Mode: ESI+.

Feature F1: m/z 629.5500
93.069 17 C7H9+
95.085 32 C7H11+
97.101 10 C7H13+
105.069 8 C8H9+
107.085 14 C8H11+
109.101 18 C8H13+
119.085 10 C9H11+
121.101 19 C9H13+
123.116 11 C9H15+
131.085 13 C10H11+
133.100 10 C10H13+
135.116 14 C10H15+
145.100 12 C11H13+
159.116 13 C12H15+
161.132 10 C12H17+
163.147 9 C12H19+
173.131 13 C13H17+
175.147 9 C13H19+
187.147 11 C14H19+
201.163 25 C15H21+
215.178 23 C16H23+
264.267 12
295.240 22 C22H31+
313.251 100 C22H33O+
331.261 11 C22H35O2+
341.303 12 C21H41O3+
387.287 23 C25H39O3+
629.545 48 C41H73O4+ precursor
The ion is C41H73O4+. Estimated probability 1.00. RT 3234 s.

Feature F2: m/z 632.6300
95.085 3
97.101 3
109.101 3
111.116 2
123.116 2
252.267 2 C17H34N+
253.271 2
264.267 25 C18H34N+
265.271 26
266.283 100 C18H36N+
282.277 3 C18H36NO+
283.281 3
284.294 13 C18H38NO+
331.333 2
349.346 3
366.372 4
614.621 35 C42H80NO+ (loss of H2O)
632.629 7 C42H82NO2+ precursor
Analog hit: Cer 42:2;O2 | [M+H-H2O]+ | delta +2.0157 | +H2. 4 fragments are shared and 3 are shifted. Ion formula C42H82NO2+. Likely change: two more hydrogens (a reduced form). The scaffold is a hypothesis. RT 3449 s.

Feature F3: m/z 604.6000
95.085 2
97.101 1
109.101 2
121.101 2
135.116 1
236.236 5 C16H30N+
252.267 15 C17H34N+
264.267 100 C18H34N+
282.278 20 C18H36NO+
340.356 3
586.589 2
Head-group and chain ions give ceramide: Cer 18:1;O2/22:0, C40H79NO3, [M+H-H2O]+. Double-bond positions are not determined. RT 3491 s.

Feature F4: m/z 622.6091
239.207 1
266.266 2
267.279 1
284.272 3
297.357 1
313.341 3
339.297 3
340.165 2
356.383 6
511.209 3
566.357 3
567.422 21
577.637 3
586.590 2
587.558 1
604.602 100 C40H78NO2+ (loss of H2O)
605.473 18
606.409 1
610.946 1
613.780 2
614.686 1
Lipid Cer 40:1;O2 (C40H79NO3, [M+H]+); chains and positions are not fixed. Estimated probability 1.00. RT 3503 s.

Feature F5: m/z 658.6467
252.267 2
264.267 13 C18H34N+
280.298 9 C19H38N+
282.278 2
292.298 100 C20H38N+
310.309 13 C20H40NO+
640.636 2
658.647 5 C44H84NO2+ precursor
The ion is C44H84NO2+. Class: Sphingolipids. Estimated probability 1.00. RT 3615 s.

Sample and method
Species: Homo sapiens
Instrument: LTQ Orbitrap Velos
Preparation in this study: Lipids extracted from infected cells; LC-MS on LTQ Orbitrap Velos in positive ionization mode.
Sample metadata: treatment: icSARS-CoV infection; material: cells; strain: 2B4; time: 12 h post-infection; dose: MOI 5; method: lipidomics, positive ionization, LTQ Orbitrap Velos
Data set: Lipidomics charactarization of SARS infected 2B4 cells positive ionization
Tags: proteomics
